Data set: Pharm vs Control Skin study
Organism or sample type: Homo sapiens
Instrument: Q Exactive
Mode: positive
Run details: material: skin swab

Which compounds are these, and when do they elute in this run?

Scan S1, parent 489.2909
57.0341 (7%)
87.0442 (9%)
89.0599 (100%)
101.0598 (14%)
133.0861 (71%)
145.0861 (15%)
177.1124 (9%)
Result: Composition C21H45O12+; not identified further. Observed at 2.43 min.
Assigned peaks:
177.1124 C8H17O4+
145.0861 C7H13O3+
133.0861 C6H13O3+
101.0598 C5H9O2+
89.0599 C4H9O2+
87.0442 C4H7O2+
57.0341 C3H5O+

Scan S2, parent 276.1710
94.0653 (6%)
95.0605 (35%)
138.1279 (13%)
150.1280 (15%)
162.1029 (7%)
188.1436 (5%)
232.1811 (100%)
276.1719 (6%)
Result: Composition C15H22N3O2+; not identified further. Observed at 3.15 min.
Structure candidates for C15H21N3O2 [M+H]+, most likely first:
CCCCCc1cccn1C(Cc1cnc[nH]1)C(=O)O (in silico): 0.12
other: 0.88
Assigned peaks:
276.1719 C15H22N3O2+ precursor
232.1811 C14H22N3+ loss of CO2
188.1436 C13H18N+ loss of C2H4N2O2
162.1029 C9H12N3+
150.1280 C10H16N+
138.1279 C9H16N+
95.0605 C5H7N2+
94.0653 C6H8N+

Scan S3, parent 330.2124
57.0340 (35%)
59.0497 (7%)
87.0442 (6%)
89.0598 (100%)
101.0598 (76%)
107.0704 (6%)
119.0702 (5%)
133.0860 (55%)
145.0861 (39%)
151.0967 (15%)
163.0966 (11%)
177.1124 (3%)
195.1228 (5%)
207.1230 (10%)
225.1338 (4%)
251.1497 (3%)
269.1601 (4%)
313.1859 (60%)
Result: Ion C13H32NO8+, likely [M+NH4]+ of C13H28O8; structure open. Likely class: Glycerolipids. Observed at 1.07 min.
Structure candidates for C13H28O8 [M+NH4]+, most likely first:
OCCOCCOCCOCC(O)COCCOCCO (in silico): 0.16
OCCOCCOCCOCC(CO)OCCOCCO: 0.04
pentaerythritol ethoxylate (3/4 EO/OH), OCCOCC(COCCO)(COCCO)COCCO: 0.03
other: 0.77
Assigned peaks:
313.1859 C13H29O8+ loss of NH3
195.1228 C8H19O5+
163.0966 C7H15O4+
151.0967 C6H15O4+
145.0861 C7H13O3+
133.0860 C6H13O3+
119.0702 C5H11O3+
107.0704 C4H11O3+
101.0598 C5H9O2+
89.0598 C4H9O2+
87.0442 C4H7O2+
59.0497 C3H7O+
57.0340 C3H5O+

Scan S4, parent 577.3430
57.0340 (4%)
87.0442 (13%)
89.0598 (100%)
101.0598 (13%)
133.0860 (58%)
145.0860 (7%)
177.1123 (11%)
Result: Composition C25H53O14+; not identified further. Observed at 2.61 min.
Assigned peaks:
177.1123 C8H17O4+
145.0860 C7H13O3+
133.0860 C6H13O3+
101.0598 C5H9O2+
89.0598 C4H9O2+
87.0442 C4H7O2+
57.0340 C3H5O+

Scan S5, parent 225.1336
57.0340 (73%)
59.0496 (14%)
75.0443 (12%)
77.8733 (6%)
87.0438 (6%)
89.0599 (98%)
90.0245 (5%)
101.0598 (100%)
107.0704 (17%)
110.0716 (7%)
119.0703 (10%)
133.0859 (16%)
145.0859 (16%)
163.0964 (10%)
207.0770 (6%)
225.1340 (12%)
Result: Ion C9H21O6+, likely [M+H]+ of C9H20O6; structure open. Observed at 0.31 min.
Structure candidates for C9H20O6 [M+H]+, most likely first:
3-[2-[2-(2-hydroxyethoxy)ethoxy]ethoxy]propane-1,2-diol, OCCOCCOCCOCC(O)CO: 0.22
OCCOCCOCC(O)COCCO: 0.09
2-[2,3-bis(2-hydroxyethoxy)propoxy]ethanol, OCCOCC(COCCO)OCCO: 0.04
other: 0.65
Assigned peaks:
225.1340 C9H21O6+ precursor
163.0964 C7H15O4+ loss of C2H6O2
145.0859 C7H13O3+ loss of C2H8O3
133.0859 C6H13O3+ loss of C3H8O3
119.0703 C5H11O3+
107.0704 C4H11O3+
101.0598 C5H9O2+
89.0599 C4H9O2+
87.0438 C4H7O2+
75.0443 C3H7O2+
59.0496 C3H7O+
57.0340 C3H5O+

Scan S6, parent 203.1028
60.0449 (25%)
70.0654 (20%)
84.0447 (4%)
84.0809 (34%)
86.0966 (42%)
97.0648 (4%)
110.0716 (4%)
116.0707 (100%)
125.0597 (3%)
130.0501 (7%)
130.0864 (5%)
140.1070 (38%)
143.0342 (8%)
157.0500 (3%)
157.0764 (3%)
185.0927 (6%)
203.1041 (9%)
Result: Ion C8H15N2O4+, likely [M+H]+ of C8H14N2O4; structure open. Likely class: Carboxylic acids and derivatives. Observed at 0.34 min.
Structure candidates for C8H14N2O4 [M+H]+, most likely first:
Ser-Pro, NC(CO)C(=O)N1CCCC1C(=O)O: 0.49
NC(CC(=O)O)C(=O)N1CCCC1O: 0.03
other: 0.48
Assigned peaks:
203.1041 C8H15N2O4+ precursor
185.0927 C8H13N2O3+ loss of H2O
143.0342 C6H7O4+ loss of C2H8N2
130.0864 C6H12NO2+ loss of C2H3NO2
130.0501 C5H8NO3+ loss of C3H7NO
116.0707 C5H10NO2+ loss of C3H5NO2
86.0966 C5H12N+
84.0809 C5H10N+
84.0447 C4H6NO+
70.0654 C4H8N+
60.0449 C2H6NO+

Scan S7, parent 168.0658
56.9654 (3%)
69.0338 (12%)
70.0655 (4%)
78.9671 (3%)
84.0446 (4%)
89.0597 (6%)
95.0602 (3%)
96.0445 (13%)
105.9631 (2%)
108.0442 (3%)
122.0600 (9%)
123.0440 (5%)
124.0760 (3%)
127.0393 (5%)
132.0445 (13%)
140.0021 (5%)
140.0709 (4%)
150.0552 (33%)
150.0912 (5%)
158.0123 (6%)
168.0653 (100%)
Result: Composition C8H10NO3+; not identified further. Observed at 0.34 min.
Assigned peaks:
168.0653 C8H10NO3+ precursor
150.0552 C8H8NO2+ loss of H2O
140.0709 C7H10NO2+ loss of CO
132.0445 C8H6NO+ loss of 2 H2O
127.0393 C6H7O3+ loss of C2H3N
124.0760 C7H10NO+ loss of CO2
123.0440 C7H7O2+ loss of CH3NO
122.0600 C7H8NO+ loss of CH2O2
108.0442 C6H6NO+ loss of C2H4O2
96.0445 C5H6NO+ loss of C3H4O2
84.0446 C4H6NO+ loss of C4H4O2
70.0655 C4H8N+ loss of C4H2O3
69.0338 C4H5O+ loss of C4H5NO2

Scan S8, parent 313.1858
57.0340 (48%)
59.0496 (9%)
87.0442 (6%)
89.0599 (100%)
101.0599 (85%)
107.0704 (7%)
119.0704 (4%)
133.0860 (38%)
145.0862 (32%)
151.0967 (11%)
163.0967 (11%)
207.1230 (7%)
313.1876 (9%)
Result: Ion C13H29O8+, likely [M+H]+ of C13H28O8; structure open. Likely class: Glycerolipids. Observed at 0.64 min.
Structure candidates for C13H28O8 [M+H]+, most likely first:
OCCOCCOCCOCC(O)COCCOCCO (in silico): 0.13
OCCOCCOCCOCC(CO)OCCOCCO: 0.08
OCCOCCOCC(COCCO)OCCOCCO: 0.04
pentaerythritol ethoxylate (3/4 EO/OH), OCCOCC(COCCO)(COCCO)COCCO: 0.03
other: 0.72
Assigned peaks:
313.1876 C13H29O8+ precursor
207.1230 C9H19O5+
163.0967 C7H15O4+
151.0967 C6H15O4+
145.0862 C7H13O3+
133.0860 C6H13O3+
107.0704 C4H11O3+
101.0599 C5H9O2+
89.0599 C4H9O2+
87.0442 C4H7O2+
59.0496 C3H7O+
57.0340 C3H5O+

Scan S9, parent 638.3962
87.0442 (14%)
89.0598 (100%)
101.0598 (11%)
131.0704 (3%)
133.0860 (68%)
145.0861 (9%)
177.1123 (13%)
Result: Ion C27H60NO15+, likely [M+NH4]+ of C27H56O15; structure open. Likely class: Glycerolipids. Observed at 2.66 min.
Structure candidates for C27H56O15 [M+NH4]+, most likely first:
OCCOCCOCCOCCOCCOCCOCCOCCOCCOCCOCCOCOCCOCCO: 0.11
OCCOCCOCCOCCOCCOCCOCC(O)COCCOCCOCCOCCOCCOCCO (in silico): 0.10
other: 0.79
Assigned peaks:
177.1123 C8H17O4+
145.0861 C7H13O3+
133.0860 C6H13O3+
101.0598 C5H9O2+
89.0598 C4H9O2+
87.0442 C4H7O2+

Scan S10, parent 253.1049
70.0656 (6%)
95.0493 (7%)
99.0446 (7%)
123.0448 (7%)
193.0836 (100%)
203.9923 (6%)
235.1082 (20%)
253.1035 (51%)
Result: Ion C11H18NaO5+, likely [M+Na]+ of C11H18O5; structure open. Observed at 1.15 min.
Assigned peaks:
253.1035 C11H18NaO5+ precursor
193.0836 C9H14NaO3+ loss of C2H4O2
123.0448 C7H7O2+
99.0446 C5H7O2+
95.0493 C6H7O+

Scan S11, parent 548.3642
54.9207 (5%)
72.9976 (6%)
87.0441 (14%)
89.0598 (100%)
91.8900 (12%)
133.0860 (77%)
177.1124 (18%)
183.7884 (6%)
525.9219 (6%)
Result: Ion C24H54NO12+, likely [M+NH4]+ of C24H50O12; structure open. Likely class: Organooxygen compounds. Observed at 2.63 min.
Structure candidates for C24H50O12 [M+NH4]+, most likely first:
CCOCCOCCOCCOCCOCCOCCOCCOCCOCCOCCOCCO (in silico): 0.13
other: 0.87
Assigned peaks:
177.1124 C8H17O4+
133.0860 C6H13O3+
89.0598 C4H9O2+
87.0441 C4H7O2+

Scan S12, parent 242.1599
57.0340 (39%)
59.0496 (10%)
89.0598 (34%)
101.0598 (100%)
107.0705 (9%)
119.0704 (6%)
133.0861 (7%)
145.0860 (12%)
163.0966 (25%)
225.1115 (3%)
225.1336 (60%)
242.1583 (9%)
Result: Ion C9H24NO6+, likely [M+NH4]+ of C9H20O6; structure open. Likely class: Glycerolipids. Observed at 0.42 min.
Structure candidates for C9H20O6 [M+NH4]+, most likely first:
2-[2,3-bis(2-hydroxyethoxy)propoxy]ethanol, OCCOCC(COCCO)OCCO: 0.19
OCCOCCOCC(O)COCCO: 0.15
COCC(O)COCC(O)COCCO: 0.04
OCCOCCOCC(CO)OCCO: 0.04
other: 0.58
Assigned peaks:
242.1583 C9H24NO6+ precursor
225.1336 C9H21O6+ loss of NH3
163.0966 C7H15O4+ loss of C2H9NO2
145.0860 C7H13O3+ loss of C2H11NO3
133.0861 C6H13O3+
119.0704 C5H11O3+
107.0705 C4H11O3+
101.0598 C5H9O2+
89.0598 C4H9O2+
59.0496 C3H7O+
57.0340 C3H5O+

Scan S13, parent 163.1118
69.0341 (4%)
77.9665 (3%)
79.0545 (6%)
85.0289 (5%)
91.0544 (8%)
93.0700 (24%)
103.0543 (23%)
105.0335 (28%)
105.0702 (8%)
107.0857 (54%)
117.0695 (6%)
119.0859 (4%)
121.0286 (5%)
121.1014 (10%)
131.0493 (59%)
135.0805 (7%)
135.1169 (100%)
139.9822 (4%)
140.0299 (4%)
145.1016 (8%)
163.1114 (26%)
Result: Composition C11H15O+; not identified further. Observed at 2.28 min.
Assigned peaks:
163.1114 C11H15O+ precursor
145.1016 C11H13+ loss of H2O
135.1169 C10H15+ loss of CO
135.0805 C9H11O+ loss of C2H4
121.1014 C9H13+ loss of C2H2O
119.0859 C9H11+ loss of C2H4O
117.0695 C9H9+ loss of C2H6O
107.0857 C8H11+ loss of C3H4O
105.0702 C8H9+ loss of C3H6O
105.0335 C7H5O+ loss of C4H10
103.0543 C8H7+ loss of C3H8O
93.0700 C7H9+ loss of C4H6O
91.0544 C7H7+ loss of C4H8O
79.0545 C6H7+ loss of C5H8O
69.0341 C4H5O+ loss of C7H10

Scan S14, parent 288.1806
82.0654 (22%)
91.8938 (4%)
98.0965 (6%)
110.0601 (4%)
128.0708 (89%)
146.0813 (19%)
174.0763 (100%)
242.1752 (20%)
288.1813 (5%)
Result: Ion C14H26NO5+, likely [M+H]+ of C14H25NO5; structure open. Likely class: Carboxylic acids and derivatives. Observed at 2.40 min.
Assigned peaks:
288.1813 C14H26NO5+ precursor
242.1752 C13H24NO3+ loss of CH2O2
174.0763 C7H12NO4+
146.0813 C6H12NO3+
128.0708 C6H10NO2+
110.0601 C6H8NO+
98.0965 C6H12N+
82.0654 C5H8N+

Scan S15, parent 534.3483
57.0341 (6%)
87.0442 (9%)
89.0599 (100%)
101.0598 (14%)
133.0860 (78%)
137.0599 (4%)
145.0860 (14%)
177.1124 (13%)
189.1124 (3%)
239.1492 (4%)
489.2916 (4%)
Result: Ion C23H52NO12+, likely [M+NH4]+ of C23H48O12; structure open. Observed at 2.44 min.
Structure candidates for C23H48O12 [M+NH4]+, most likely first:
COCCOCCOCCOCCOCCOCCOCCOCCOCCOCCOCCO: 0.17
CC(O)COCCOCCOCCOCCOCCOCCOCCOCCOCCOCCO: 0.08
other: 0.75
Assigned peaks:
177.1124 C8H17O4+
145.0860 C7H13O3+
133.0860 C6H13O3+
101.0598 C5H9O2+
89.0599 C4H9O2+
87.0442 C4H7O2+
57.0341 C3H5O+

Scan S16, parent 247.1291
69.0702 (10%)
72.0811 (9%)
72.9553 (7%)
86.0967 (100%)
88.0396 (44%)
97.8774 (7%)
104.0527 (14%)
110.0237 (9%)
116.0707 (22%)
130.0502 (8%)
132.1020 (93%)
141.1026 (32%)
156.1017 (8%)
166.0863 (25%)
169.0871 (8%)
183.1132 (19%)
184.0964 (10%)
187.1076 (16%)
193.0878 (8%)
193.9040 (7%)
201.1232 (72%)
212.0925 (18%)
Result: C10H18N2O5, [M+H]+: aspartylleucine or an isomer (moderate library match). CC(C)CC(NC(=O)C(N)CC(=O)O)C(=O)O. (Organic acids and derivatives > Carboxylic acids and derivatives). Observed at 0.55 min.
Assigned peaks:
212.0925 C10H14NO4+ loss of H2O + NH3
201.1232 C9H17N2O3+ loss of CH2O2
187.1076 C8H15N2O3+ loss of C2H4O2
184.0964 C9H14NO3+ loss of CH5NO2
183.1132 C9H15N2O2+ loss of CH2O2 + H2O
166.0863 C9H12NO2+ loss of CH7NO3
156.1017 C8H14NO2+ loss of C2H5NO3
141.1026 C7H13N2O+
132.1020 C6H14NO2+
116.0707 C5H10NO2+
110.0237 C5H4NO2+
88.0396 C3H6NO2+
86.0967 C5H12N+
72.0811 C4H10N+
69.0702 C5H9+

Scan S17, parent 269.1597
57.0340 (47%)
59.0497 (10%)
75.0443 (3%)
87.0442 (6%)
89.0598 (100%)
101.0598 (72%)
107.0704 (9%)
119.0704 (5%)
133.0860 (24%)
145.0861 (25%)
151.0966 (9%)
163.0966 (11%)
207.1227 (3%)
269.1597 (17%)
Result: Ion C11H25O7+, likely [M+H]+ of C11H24O7; structure open. Likely class: Glycerolipids. Observed at 0.56 min.
Structure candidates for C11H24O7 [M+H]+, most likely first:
1,3-bis[2-(2-hydroxyethoxy)ethoxy]propan-2-ol, OCCOCCOCC(O)COCCOCCO: 0.15
OCCOCCOCCOCC(O)COCCO (in silico): 0.08
OCCOCCOCCOCCOCC(O)CO: 0.08
2-[2-[1,3-bis(2-hydroxyethoxy)propan-2-yloxy]ethoxy]ethanol, OCCOCCOC(COCCO)COCCO: 0.04
other: 0.65
Assigned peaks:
269.1597 C11H25O7+ precursor
163.0966 C7H15O4+
151.0966 C6H15O4+
145.0861 C7H13O3+
133.0860 C6H13O3+
119.0704 C5H11O3+
107.0704 C4H11O3+
101.0598 C5H9O2+
89.0598 C4H9O2+
87.0442 C4H7O2+
59.0497 C3H7O+
57.0340 C3H5O+

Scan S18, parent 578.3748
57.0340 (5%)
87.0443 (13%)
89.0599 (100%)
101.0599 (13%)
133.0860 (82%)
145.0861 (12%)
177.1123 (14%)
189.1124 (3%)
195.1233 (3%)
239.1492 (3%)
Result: Ion C25H56NO13+, likely [M+NH4]+ of C25H52O13; structure open. Observed at 2.52 min.
Structure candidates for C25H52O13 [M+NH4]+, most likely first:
COCCOCCOCCOCCOCCOCCOCCOCCOCCOCCOCCOCCO: 0.19
CC(O)COCCOCCOCCOCCOCCOCCOCCOCCOCCOCCOCCO: 0.11
other: 0.70
Assigned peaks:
177.1123 C8H17O4+
145.0861 C7H13O3+
133.0860 C6H13O3+
101.0599 C5H9O2+
89.0599 C4H9O2+
87.0443 C4H7O2+
57.0340 C3H5O+

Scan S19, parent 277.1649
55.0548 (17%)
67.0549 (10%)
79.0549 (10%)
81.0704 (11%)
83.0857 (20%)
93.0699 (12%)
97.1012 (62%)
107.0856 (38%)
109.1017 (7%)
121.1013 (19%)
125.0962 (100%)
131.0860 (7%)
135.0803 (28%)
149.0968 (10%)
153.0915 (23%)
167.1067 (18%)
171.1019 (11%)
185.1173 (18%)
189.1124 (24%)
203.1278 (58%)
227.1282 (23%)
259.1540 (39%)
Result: Ion C13H25O6+, likely [M+H]+ of C13H24O6; structure open. Observed at 3.41 min.
Structure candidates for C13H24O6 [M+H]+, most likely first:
9-O-(2,3-dihydroxypropyl) 1-O-methyl nonanedioate, COC(=O)CCCCCCCC(=O)OCC(O)CO (in silico): 0.14
other: 0.86
Assigned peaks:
259.1540 C13H23O5+ loss of H2O
227.1282 C12H19O4+ loss of CH6O2
203.1278 C10H19O4+ loss of C3H6O2
189.1124 C9H17O4+ loss of C4H8O2
185.1173 C10H17O3+ loss of C3H8O3
171.1019 C9H15O3+
167.1067 C10H15O2+
149.0968 C10H13O+
135.0803 C9H11O+
131.0860 C10H11+
125.0962 C8H13O+
121.1013 C9H13+
109.1017 C8H13+
107.0856 C8H11+
97.1012 C7H13+
93.0699 C7H9+
83.0857 C6H11+
81.0704 C6H9+
79.0549 C6H7+
67.0549 C5H7+
55.0548 C4H7+

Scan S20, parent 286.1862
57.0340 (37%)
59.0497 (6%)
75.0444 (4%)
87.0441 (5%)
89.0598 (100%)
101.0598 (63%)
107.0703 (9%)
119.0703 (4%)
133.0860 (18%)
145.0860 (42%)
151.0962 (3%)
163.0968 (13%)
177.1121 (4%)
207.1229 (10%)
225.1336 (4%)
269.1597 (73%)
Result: Ion C11H28NO7+, likely [M+NH4]+ of C11H24O7; structure open. Likely class: Glycerolipids. Observed at 0.66 min.
Structure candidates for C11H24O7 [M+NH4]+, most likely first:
1,3-bis[2-(2-hydroxyethoxy)ethoxy]propan-2-ol, OCCOCCOCC(O)COCCOCCO: 0.30
OCCOCCOCCOCC(O)COCCO (in silico): 0.04
2-[2-[2,3-bis(2-hydroxyethoxy)propoxy]ethoxy]ethanol, OCCOCCOCC(COCCO)OCCO: 0.03
OCCOCCOCC(CO)OCCOCCO (in silico): 0.03
other: 0.60
Assigned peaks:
269.1597 C11H25O7+ loss of NH3
207.1229 C9H19O5+ loss of C2H9NO2
145.0860 C7H13O3+
133.0860 C6H13O3+
119.0703 C5H11O3+
107.0703 C4H11O3+
101.0598 C5H9O2+
89.0598 C4H9O2+
87.0441 C4H7O2+
75.0444 C3H7O2+
59.0497 C3H7O+
57.0340 C3H5O+

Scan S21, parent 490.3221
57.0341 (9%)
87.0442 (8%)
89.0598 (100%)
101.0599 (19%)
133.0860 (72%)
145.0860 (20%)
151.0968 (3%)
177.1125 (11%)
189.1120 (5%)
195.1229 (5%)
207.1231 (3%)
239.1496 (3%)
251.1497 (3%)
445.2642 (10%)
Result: Ion C21H48NO11+, likely [M+NH4]+ of C21H44O11; structure open. Observed at 2.32 min.
Assigned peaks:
445.2642 C19H41O11+ loss of C2H7N
195.1229 C8H19O5+
189.1120 C9H17O4+
177.1125 C8H17O4+
145.0860 C7H13O3+
133.0860 C6H13O3+
101.0599 C5H9O2+
89.0598 C4H9O2+
87.0442 C4H7O2+
57.0341 C3H5O+

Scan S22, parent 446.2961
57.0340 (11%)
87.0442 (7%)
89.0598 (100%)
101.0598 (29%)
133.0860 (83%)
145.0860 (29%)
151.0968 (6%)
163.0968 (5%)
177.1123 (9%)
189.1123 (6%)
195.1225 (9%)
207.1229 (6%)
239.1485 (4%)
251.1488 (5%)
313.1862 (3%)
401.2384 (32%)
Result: Ion C19H44NO10+, likely [M+NH4]+ of C19H40O10; structure open. Observed at 2.15 min.
Assigned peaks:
401.2384 C17H37O10+ loss of C2H7N
239.1485 C10H23O6+
207.1229 C9H19O5+
195.1225 C8H19O5+
189.1123 C9H17O4+
177.1123 C8H17O4+
163.0968 C7H15O4+
151.0968 C6H15O4+
145.0860 C7H13O3+
133.0860 C6H13O3+
101.0598 C5H9O2+
89.0598 C4H9O2+
87.0442 C4H7O2+
57.0340 C3H5O+

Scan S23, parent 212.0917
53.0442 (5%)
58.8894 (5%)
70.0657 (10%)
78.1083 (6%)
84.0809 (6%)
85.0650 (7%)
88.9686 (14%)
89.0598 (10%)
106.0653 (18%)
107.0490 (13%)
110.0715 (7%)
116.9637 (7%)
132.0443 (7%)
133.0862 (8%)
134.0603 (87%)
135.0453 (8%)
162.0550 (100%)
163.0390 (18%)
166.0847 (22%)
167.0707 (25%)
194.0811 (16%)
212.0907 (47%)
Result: Composition C10H14NO4+; not identified further. Observed at 0.42 min.
Assigned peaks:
212.0907 C10H14NO4+ precursor
194.0811 C10H12NO3+ loss of H2O
167.0707 C9H11O3+ loss of CH3NO
163.0390 C9H7O3+ loss of CH7NO
162.0550 C9H8NO2+ loss of CH6O2
134.0603 C8H8NO+ loss of C2H6O3
132.0443 C8H6NO+ loss of C2H8O3
107.0490 C7H7O+
106.0653 C7H8N+
89.0598 C4H9O2+
85.0650 C5H9O+
84.0809 C5H10N+
70.0657 C4H8N+
